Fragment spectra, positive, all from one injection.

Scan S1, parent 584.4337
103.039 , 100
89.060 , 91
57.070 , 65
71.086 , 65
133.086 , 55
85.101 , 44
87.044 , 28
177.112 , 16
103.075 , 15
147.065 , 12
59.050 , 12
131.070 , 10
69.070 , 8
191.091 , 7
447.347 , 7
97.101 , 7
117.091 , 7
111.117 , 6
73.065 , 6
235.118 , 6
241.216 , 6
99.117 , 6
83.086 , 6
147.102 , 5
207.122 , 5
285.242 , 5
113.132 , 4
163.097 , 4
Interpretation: Ion C29H62NO10+, likely [M+NH4]+ of C29H58O10; structure open. Eluted at 4.6 min.
Possible structures for C29H58O10 [M+NH4]+ (probability): CCCCCCCCCCCCCOCCOCCOCCOCCOCCOCCOCCOCC(=O)O: 0.50 | other: 0.50
Peaks: m/z 285.242 C17H33O3+ | m/z 241.216 C15H29O2+ | m/z 235.118 C10H19O6+ | m/z 207.122 C9H19O5+ | m/z 191.091 C8H15O5+ | m/z 177.112 C8H17O4+ | m/z 163.097 C7H15O4+ | m/z 147.102 C7H15O3+ | m/z 147.065 C6H11O4+ | m/z 133.086 C6H13O3+ | m/z 131.070 C6H11O3+ | m/z 117.091 C6H13O2+ | m/z 113.132 C8H17+ | m/z 111.117 C8H15+ | m/z 103.075 C5H11O2+ | m/z 103.039 C4H7O3+ | m/z 99.117 C7H15+ | m/z 97.101 C7H13+ | m/z 89.060 C4H9O2+ | m/z 87.044 C4H7O2+ | m/z 85.101 C6H13+ | m/z 83.086 C6H11+ | m/z 73.065 C4H9O+ | m/z 71.086 C5H11+ | m/z 69.070 C5H9+ | m/z 59.050 C3H7O+ | m/z 57.070 C4H9+

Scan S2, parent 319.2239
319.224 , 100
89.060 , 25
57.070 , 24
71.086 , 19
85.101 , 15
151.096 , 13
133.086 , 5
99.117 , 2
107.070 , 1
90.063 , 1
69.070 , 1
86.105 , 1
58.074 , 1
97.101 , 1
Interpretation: The ion is C18H32NaO3+. Another ion of the same compound would help confirm this. Eluted at 4.5 min.
Peaks: m/z 319.224 C18H32NaO3+ precursor | m/z 107.070 C4H11O3+ | m/z 99.117 C7H15+ | m/z 85.101 C6H13+ | m/z 71.086 C5H11+ | m/z 57.070 C4H9+

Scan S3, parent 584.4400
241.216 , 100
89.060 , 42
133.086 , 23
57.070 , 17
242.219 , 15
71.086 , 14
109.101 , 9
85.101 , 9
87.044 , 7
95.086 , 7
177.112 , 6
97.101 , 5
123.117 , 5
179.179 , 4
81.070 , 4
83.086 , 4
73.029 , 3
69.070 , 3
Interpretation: Ion C29H62NO10+, likely [M+NH4]+ of C29H58O10; structure open. Class: Fatty Acyls. Eluted at 4.4 min.
Possible structures for C29H58O10 [M+NH4]+ (probability): CC(C)CCCCCCCCCC(=O)OCCOCCOCCOCCOCCOCCOCCOCCO: 0.25 | CCCCCCCCCCCCC(=O)OCCOCCOCCOCCOCCOCCOCCOCCO (in silico): 0.12 | other: 0.63
Peaks: m/z 241.216 C15H29O2+ | m/z 177.112 C8H17O4+ | m/z 133.086 C6H13O3+ | m/z 123.117 C9H15+ | m/z 109.101 C8H13+ | m/z 97.101 C7H13+ | m/z 95.086 C7H11+ | m/z 89.060 C4H9O2+ | m/z 87.044 C4H7O2+ | m/z 85.101 C6H13+ | m/z 71.086 C5H11+ | m/z 57.070 C4H9+

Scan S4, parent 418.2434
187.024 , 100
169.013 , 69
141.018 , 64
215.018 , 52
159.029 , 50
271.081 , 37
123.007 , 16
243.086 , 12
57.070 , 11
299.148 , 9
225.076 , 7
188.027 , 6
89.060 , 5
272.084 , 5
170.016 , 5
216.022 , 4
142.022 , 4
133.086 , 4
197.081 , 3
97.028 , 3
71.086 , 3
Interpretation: Ion C20H36NO8+, likely [M+NH4]+ of C20H32O8; structure open. Eluted at 4.4 min.
Peaks: m/z 299.148 C15H23O6+ (loss of C5H13NO2) | m/z 243.086 C11H15O6+ (loss of C9H21NO2) | m/z 225.076 C11H13O5+ (loss of C9H23NO3) | m/z 215.018 C8H7O7+ | m/z 187.024 C7H7O6+ | m/z 169.013 C7H5O5+ | m/z 159.029 C6H7O5+ | m/z 141.018 C6H5O4+ | m/z 89.060 C4H9O2+ | m/z 57.070 C4H9+

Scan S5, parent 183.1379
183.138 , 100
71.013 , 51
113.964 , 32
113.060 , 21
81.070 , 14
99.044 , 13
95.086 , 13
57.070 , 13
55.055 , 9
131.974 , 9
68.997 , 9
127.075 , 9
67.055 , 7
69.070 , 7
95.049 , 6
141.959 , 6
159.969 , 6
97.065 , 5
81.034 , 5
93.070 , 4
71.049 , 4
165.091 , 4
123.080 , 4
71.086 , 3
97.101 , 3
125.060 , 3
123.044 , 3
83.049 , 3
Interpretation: Ion C11H19O2+, likely [M+H]+ of C11H18O2; structure open. Eluted at 4.5 min.
Peaks: m/z 183.138 C11H19O2+ precursor | m/z 127.075 C7H11O2+ (loss of C4H8) | m/z 125.060 C7H9O2+ (loss of C4H10) | m/z 123.080 C8H11O+ (loss of C3H8O) | m/z 113.060 C6H9O2+ (loss of C5H10) | m/z 99.044 C5H7O2+ (loss of C6H12) | m/z 97.101 C7H13+ (loss of C4H6O2) | m/z 97.065 C6H9O+ (loss of C5H10O) | m/z 95.086 C7H11+ (loss of C4H8O2) | m/z 95.049 C6H7O+ (loss of C5H12O) | m/z 93.070 C7H9+ (loss of C4H10O2) | m/z 83.049 C5H7O+ (loss of C6H12O) | m/z 81.070 C6H9+ (loss of C5H10O2) | m/z 81.034 C5H5O+ (loss of C6H14O) | m/z 71.086 C5H11+ (loss of C6H8O2) | m/z 71.049 C4H7O+ (loss of C7H12O) | m/z 71.013 C3H3O2+ (loss of C8H16) | m/z 69.070 C5H9+ (loss of C6H10O2) | m/z 68.997 C3HO2+ (loss of C8H18) | m/z 67.055 C5H7+ (loss of C6H12O2) | m/z 57.070 C4H9+ (loss of C7H10O2) | m/z 55.055 C4H7+ (loss of C7H12O2)

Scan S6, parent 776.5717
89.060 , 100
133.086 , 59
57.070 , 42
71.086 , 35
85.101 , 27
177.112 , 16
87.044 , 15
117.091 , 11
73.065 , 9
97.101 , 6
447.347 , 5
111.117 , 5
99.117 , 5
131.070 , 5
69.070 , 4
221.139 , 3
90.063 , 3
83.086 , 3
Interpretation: Ion C38H82NO14+, likely [M+NH4]+ of C38H78O14; structure open. Eluted at 4.3 min.
Possible structures for C38H78O14 [M+NH4]+ (probability): CCCCCCCCCCCCOCCOCCOCCOCCOCCOCCOCCOCCOCCOCCOCCOCCOCCO: 0.47 | other: 0.53
Peaks: m/z 177.112 C8H17O4+ | m/z 133.086 C6H13O3+ | m/z 131.070 C6H11O3+ | m/z 117.091 C6H13O2+ | m/z 111.117 C8H15+ | m/z 99.117 C7H15+ | m/z 97.101 C7H13+ | m/z 89.060 C4H9O2+ | m/z 87.044 C4H7O2+ | m/z 85.101 C6H13+ | m/z 73.065 C4H9O+ | m/z 71.086 C5H11+ | m/z 69.070 C5H9+ | m/z 57.070 C4H9+

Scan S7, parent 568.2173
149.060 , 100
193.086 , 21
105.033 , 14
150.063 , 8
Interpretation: Ion C30H34NO10+, likely [M+NH4]+ of C30H30O10; structure open. Eluted at 4.2 min.
Possible structures for C30H30O10 [M+NH4]+ (probability): O=C(OCCOCCOC(=O)c1ccccc1C(=O)OCCOCCOC(=O)c1ccccc1)c1ccccc1 (in silico): 0.19 | other: 0.81
Peaks: m/z 193.086 C11H13O3+ | m/z 149.060 C9H9O2+ | m/z 105.033 C7H5O+

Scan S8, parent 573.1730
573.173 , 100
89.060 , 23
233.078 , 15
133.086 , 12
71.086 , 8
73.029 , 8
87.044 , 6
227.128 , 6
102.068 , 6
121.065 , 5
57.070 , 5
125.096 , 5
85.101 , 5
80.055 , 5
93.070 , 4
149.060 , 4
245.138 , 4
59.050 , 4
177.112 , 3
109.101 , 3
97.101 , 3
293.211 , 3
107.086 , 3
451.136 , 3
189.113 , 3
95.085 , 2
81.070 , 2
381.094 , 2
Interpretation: Ion C30H30NaO10+, likely [M+Na]+ of C30H30O10; structure open. Another ion of the same compound would help confirm this. Eluted at 4.2 min.
Peaks: m/z 573.173 C30H30NaO10+ precursor | m/z 451.136 C23H24NaO8+ (loss of C7H6O2) | m/z 381.094 C19H18NaO7+ (loss of C11H12O3) | m/z 245.138 C12H21O5+ | m/z 233.078 C11H14NaO4+ | m/z 227.128 C12H19O4+ | m/z 189.113 C9H17O4+ | m/z 177.112 C8H17O4+ | m/z 149.060 C9H9O2+ | m/z 133.086 C6H13O3+ | m/z 125.096 C8H13O+ | m/z 121.065 C8H9O+ | m/z 109.101 C8H13+ | m/z 107.086 C8H11+ | m/z 97.101 C7H13+ | m/z 95.085 C7H11+ | m/z 93.070 C7H9+ | m/z 89.060 C4H9O2+ | m/z 87.044 C4H7O2+ | m/z 85.101 C6H13+ | m/z 81.070 C6H9+ | m/z 73.029 C3H5O2+ | m/z 71.086 C5H11+ | m/z 59.050 C3H7O+ | m/z 57.070 C4H9+

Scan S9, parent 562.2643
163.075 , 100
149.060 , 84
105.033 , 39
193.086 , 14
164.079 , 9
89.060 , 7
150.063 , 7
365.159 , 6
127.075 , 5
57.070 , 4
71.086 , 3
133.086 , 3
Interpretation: Ion C29H40NO10+, likely [M+NH4]+ of C29H36O10; structure open. Eluted at 4.4 min.
Peaks: m/z 365.159 C19H25O7+ (loss of C10H15NO3) | m/z 193.086 C11H13O3+ | m/z 163.075 C10H11O2+ | m/z 149.060 C9H9O2+ | m/z 127.075 C7H11O2+ | m/z 105.033 C7H5O+ | m/z 89.060 C4H9O2+

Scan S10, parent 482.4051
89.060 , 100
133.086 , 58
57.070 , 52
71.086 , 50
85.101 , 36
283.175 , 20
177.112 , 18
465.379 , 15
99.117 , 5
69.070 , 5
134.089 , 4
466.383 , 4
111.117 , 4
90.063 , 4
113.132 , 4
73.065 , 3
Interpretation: Ion C25H56NO7+, likely [M+NH4]+ of C25H52O7; structure open. Eluted at 4.6 min.
Possible structures for C25H52O7 [M+NH4]+ (probability): CCCCCCCCCCCCCOCCOCCOCCOCCOCCOCCO: 0.30 | CC(C)CCCCCCCCCCOCCOCCOCCOCCOCCOCCO: 0.11 | other: 0.59
Peaks: m/z 465.379 C25H53O7+ (loss of NH3) | m/z 283.175 C12H27O7+ (loss of C13H29N) | m/z 111.117 C8H15+ | m/z 99.117 C7H15+ | m/z 85.101 C6H13+ | m/z 71.086 C5H11+ | m/z 69.070 C5H9+ | m/z 57.070 C4H9+

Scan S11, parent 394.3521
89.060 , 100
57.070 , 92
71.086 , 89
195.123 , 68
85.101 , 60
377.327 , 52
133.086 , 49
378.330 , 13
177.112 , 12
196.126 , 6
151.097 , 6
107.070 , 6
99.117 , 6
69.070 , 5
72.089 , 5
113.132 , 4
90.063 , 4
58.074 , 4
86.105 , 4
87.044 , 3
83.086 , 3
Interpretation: Ion C21H48NO5+, likely [M+NH4]+ of C21H44O5; structure open. Eluted at 4.6 min.
Possible structures for C21H44O5 [M+NH4]+ (probability): 2-[2-[2-(2-tridecoxyethoxy)ethoxy]ethoxy]ethanol, CCCCCCCCCCCCCOCCOCCOCCOCCO: 0.30 | 2-[2-[2-[2-(11-methyldodecoxy)ethoxy]ethoxy]ethoxy]ethanol, CC(C)CCCCCCCCCCOCCOCCOCCOCCO: 0.05 | other: 0.65
Peaks: m/z 377.327 C21H45O5+ (loss of NH3) | m/z 195.123 C8H19O5+ (loss of C13H29N) | m/z 151.097 C6H15O4+ | m/z 113.132 C8H17+ | m/z 107.070 C4H11O3+ | m/z 99.117 C7H15+ | m/z 85.101 C6H13+ | m/z 71.086 C5H11+ | m/z 69.070 C5H9+ | m/z 57.070 C4H9+

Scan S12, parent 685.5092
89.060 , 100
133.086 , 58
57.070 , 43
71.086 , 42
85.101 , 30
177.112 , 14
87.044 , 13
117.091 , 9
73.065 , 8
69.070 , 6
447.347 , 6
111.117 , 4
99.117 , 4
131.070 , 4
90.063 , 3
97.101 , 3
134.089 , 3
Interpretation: Ion C35H73O12+, likely [M+H]+ of C35H72O12; structure open. Eluted at 4.6 min.
Possible structures for C35H72O12 [M+H]+ (probability): CCCCCCCCCCCCCOCCOCCOCCOCCOCCOCCOCCOCCOCCOCCOCCO: 0.30 | CC(C)CCCCCCCCCCOCCOCCOCCOCCOCCOCCOCCOCCOCCOCCOCCO: 0.09 | CCCCCCC(C)CCCCCOCCOCCOCCOCCOCCOCCOCCOCCOCCOCCOCCO (in silico): 0.03 | other: 0.58
Peaks: m/z 177.112 C8H17O4+ | m/z 133.086 C6H13O3+ | m/z 117.091 C6H13O2+ | m/z 89.060 C4H9O2+ | m/z 87.044 C4H7O2+ | m/z 85.101 C6H13+ | m/z 73.065 C4H9O+ | m/z 71.086 C5H11+ | m/z 69.070 C5H9+ | m/z 57.070 C4H9+

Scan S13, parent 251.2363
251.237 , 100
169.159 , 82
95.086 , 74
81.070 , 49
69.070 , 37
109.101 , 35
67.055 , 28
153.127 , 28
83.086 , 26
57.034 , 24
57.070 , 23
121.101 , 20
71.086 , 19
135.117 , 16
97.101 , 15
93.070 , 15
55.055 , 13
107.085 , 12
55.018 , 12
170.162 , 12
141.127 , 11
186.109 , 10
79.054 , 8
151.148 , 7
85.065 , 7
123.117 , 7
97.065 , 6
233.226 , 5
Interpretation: The ion is C17H31O+. Class: Organooxygen compounds. Eluted at 4.5 min.
Peaks: m/z 251.237 C17H31O+ precursor | m/z 233.226 C17H29+ (loss of H2O) | m/z 169.159 C11H21O+ (loss of C6H10) | m/z 153.127 C10H17O+ (loss of C7H14) | m/z 151.148 C11H19+ (loss of C6H12O) | m/z 141.127 C9H17O+ (loss of C8H14) | m/z 135.117 C10H15+ (loss of C7H16O) | m/z 123.117 C9H15+ (loss of C8H16O) | m/z 109.101 C8H13+ (loss of C9H18O) | m/z 107.085 C8H11+ (loss of C9H20O) | m/z 97.101 C7H13+ (loss of C10H18O) | m/z 97.065 C6H9O+ (loss of C11H22) | m/z 95.086 C7H11+ (loss of C10H20O) | m/z 93.070 C7H9+ (loss of C10H22O) | m/z 85.065 C5H9O+ (loss of C12H22) | m/z 83.086 C6H11+ (loss of C11H20O) | m/z 81.070 C6H9+ (loss of C11H22O) | m/z 79.054 C6H7+ (loss of C11H24O) | m/z 71.086 C5H11+ (loss of C12H20O) | m/z 69.070 C5H9+ (loss of C12H22O) | m/z 67.055 C5H7+ (loss of C12H24O) | m/z 57.070 C4H9+ (loss of C13H22O) | m/z 57.034 C3H5O+ (loss of C14H26) | m/z 55.055 C4H7+ (loss of C13H24O) | m/z 55.018 C3H3O+ (loss of C14H28)

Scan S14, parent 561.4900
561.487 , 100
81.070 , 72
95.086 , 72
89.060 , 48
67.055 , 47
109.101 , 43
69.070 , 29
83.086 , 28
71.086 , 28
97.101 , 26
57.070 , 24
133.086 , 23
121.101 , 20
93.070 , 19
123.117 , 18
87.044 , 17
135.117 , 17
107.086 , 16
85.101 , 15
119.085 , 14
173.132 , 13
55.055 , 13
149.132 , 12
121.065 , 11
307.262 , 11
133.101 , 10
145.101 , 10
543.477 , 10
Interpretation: Tentative composition C36H65O4+. Eluted at 4.3 min.
Peaks: m/z 561.487 C36H65O4+ precursor | m/z 543.477 C36H63O3+ (loss of H2O) | m/z 307.262 C20H35O2+ | m/z 173.132 C13H17+ | m/z 149.132 C11H17+ | m/z 145.101 C11H13+ | m/z 135.117 C10H15+ | m/z 133.101 C10H13+ | m/z 123.117 C9H15+ | m/z 121.065 C8H9O+ | m/z 119.085 C9H11+ | m/z 109.101 C8H13+ | m/z 107.086 C8H11+ | m/z 97.101 C7H13+ | m/z 95.086 C7H11+ | m/z 93.070 C7H9+ | m/z 87.044 C4H7O2+ | m/z 85.101 C6H13+ | m/z 83.086 C6H11+ | m/z 81.070 C6H9+ | m/z 71.086 C5H11+ | m/z 69.070 C5H9+ | m/z 67.055 C5H7+ | m/z 57.070 C4H9+ | m/z 55.055 C4H7+

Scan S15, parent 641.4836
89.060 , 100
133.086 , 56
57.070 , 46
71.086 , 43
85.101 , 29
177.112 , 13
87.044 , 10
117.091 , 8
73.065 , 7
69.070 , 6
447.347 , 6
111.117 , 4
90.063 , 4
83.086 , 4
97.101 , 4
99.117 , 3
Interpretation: Ion C33H69O11+, likely [M+H]+ of C33H68O11; structure open. Eluted at 4.6 min.
Possible structures for C33H68O11 [M+H]+ (probability): C13-Alcohol-10-ethoxylate, CCCCCCCCCCCCCOCCOCCOCCOCCOCCOCCOCCOCCOCCOCCO: 0.30 | CC(C)CCCCCCCCCCOCCOCCOCCOCCOCCOCCOCCOCCOCCOCCO: 0.07 | other: 0.63
Peaks: m/z 177.112 C8H17O4+ | m/z 133.086 C6H13O3+ | m/z 117.091 C6H13O2+ | m/z 111.117 C8H15+ | m/z 89.060 C4H9O2+ | m/z 87.044 C4H7O2+ | m/z 85.101 C6H13+ | m/z 73.065 C4H9O+ | m/z 71.086 C5H11+ | m/z 69.070 C5H9+ | m/z 57.070 C4H9+

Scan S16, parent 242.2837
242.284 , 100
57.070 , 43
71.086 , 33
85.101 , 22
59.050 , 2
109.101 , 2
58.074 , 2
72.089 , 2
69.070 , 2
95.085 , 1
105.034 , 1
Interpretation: The ion is C16H36N+. Eluted at 4.2 min.
Peaks: m/z 242.284 C16H36N+ precursor | m/z 85.101 C6H13+ (loss of C10H23N) | m/z 71.086 C5H11+ (loss of C11H25N) | m/z 57.070 C4H9+ (loss of C12H27N)

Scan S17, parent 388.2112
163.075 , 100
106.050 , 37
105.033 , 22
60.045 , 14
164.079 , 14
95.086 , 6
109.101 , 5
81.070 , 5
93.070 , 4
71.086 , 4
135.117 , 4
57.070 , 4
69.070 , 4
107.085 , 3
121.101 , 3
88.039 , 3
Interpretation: The ion is C22H30NO5+. Eluted at 4.3 min.
Peaks: m/z 163.075 C10H11O2+ | m/z 109.101 C8H13+ | m/z 105.033 C7H5O+ | m/z 95.086 C7H11+ | m/z 93.070 C7H9+ | m/z 81.070 C6H9+ | m/z 71.086 C5H11+

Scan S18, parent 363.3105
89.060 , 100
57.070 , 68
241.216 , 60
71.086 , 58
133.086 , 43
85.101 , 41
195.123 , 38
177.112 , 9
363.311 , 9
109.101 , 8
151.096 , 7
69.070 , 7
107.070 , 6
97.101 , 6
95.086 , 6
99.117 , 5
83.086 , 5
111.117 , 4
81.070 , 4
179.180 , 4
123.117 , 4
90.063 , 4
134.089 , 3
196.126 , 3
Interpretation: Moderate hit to 3,6,9,12-Tetraoxatetracosan-1-ol, CCCCCCCCCCCCOCCOCCOCCOCCO; C20H42O5 as [M+H]+. The formula is firmer than the structure. Chain, branch and double-bond positions are not determined. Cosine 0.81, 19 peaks. Eluted at 4.5 min.
Peaks: m/z 363.311 C20H43O5+ precursor | m/z 195.123 C8H19O5+ (loss of C12H24) | m/z 151.096 C6H15O4+ | m/z 111.117 C8H15+ | m/z 107.070 C4H11O3+ | m/z 99.117 C7H15+ | m/z 97.101 C7H13+ | m/z 85.101 C6H13+ | m/z 83.086 C6H11+ | m/z 71.086 C5H11+ | m/z 69.070 C5H9+ | m/z 57.070 C4H9+

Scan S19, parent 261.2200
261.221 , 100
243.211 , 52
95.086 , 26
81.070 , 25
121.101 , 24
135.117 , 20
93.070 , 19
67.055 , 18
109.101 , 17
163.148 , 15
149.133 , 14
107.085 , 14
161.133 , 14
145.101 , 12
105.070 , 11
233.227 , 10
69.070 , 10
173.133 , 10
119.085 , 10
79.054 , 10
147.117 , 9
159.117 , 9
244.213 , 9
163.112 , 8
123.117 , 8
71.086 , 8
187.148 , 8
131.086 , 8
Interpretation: The ion is C18H29O+. Eluted at 4.6 min.
Peaks: m/z 261.221 C18H29O+ precursor | m/z 243.211 C18H27+ (loss of H2O) | m/z 233.227 C17H29+ (loss of CO) | m/z 187.148 C14H19+ (loss of C4H10O) | m/z 173.133 C13H17+ (loss of C5H12O) | m/z 163.148 C12H19+ (loss of C6H10O) | m/z 163.112 C11H15O+ (loss of C7H14) | m/z 161.133 C12H17+ (loss of C6H12O) | m/z 159.117 C12H15+ (loss of C6H14O) | m/z 149.133 C11H17+ (loss of C7H12O) | m/z 147.117 C11H15+ (loss of C7H14O) | m/z 145.101 C11H13+ (loss of C7H16O) | m/z 135.117 C10H15+ (loss of C8H14O) | m/z 131.086 C10H11+ (loss of C8H18O) | m/z 123.117 C9H15+ (loss of C9H14O) | m/z 119.085 C9H11+ (loss of C9H18O) | m/z 109.101 C8H13+ (loss of C10H16O) | m/z 107.085 C8H11+ (loss of C10H18O) | m/z 105.070 C8H9+ (loss of C10H20O) | m/z 95.086 C7H11+ (loss of C11H18O) | m/z 93.070 C7H9+ (loss of C11H20O) | m/z 81.070 C6H9+ (loss of C12H20O) | m/z 79.054 C6H7+ (loss of C12H22O) | m/z 71.086 C5H11+ (loss of C13H18O) | m/z 69.070 C5H9+ (loss of C13H20O) | m/z 67.055 C5H7+ (loss of C13H22O)

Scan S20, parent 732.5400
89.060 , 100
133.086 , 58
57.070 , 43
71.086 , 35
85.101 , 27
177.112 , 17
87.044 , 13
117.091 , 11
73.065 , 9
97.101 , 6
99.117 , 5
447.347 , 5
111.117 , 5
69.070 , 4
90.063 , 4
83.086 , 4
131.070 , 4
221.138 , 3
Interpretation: Ion C36H78NO13+, likely [M+NH4]+ of C36H74O13; structure open. Eluted at 4.3 min.
Possible structures for C36H74O13 [M+NH4]+ (probability): CCCCCCCCCCCCOCCOCCOCCOCCOCCOCCOCCOCCOCCOCCOCCOCCO: 0.46 | other: 0.54
Peaks: m/z 177.112 C8H17O4+ | m/z 133.086 C6H13O3+ | m/z 117.091 C6H13O2+ | m/z 111.117 C8H15+ | m/z 99.117 C7H15+ | m/z 97.101 C7H13+ | m/z 89.060 C4H9O2+ | m/z 87.044 C4H7O2+ | m/z 85.101 C6H13+ | m/z 73.065 C4H9O+ | m/z 71.086 C5H11+ | m/z 69.070 C5H9+ | m/z 57.070 C4H9+

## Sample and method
Organism or sample type: Homo sapiens
Mass spectrometer: Q Exactive
Time: day 6
Method: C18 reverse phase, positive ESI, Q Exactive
Extract: ethanol-water (9:1)
Material: arm skin swab
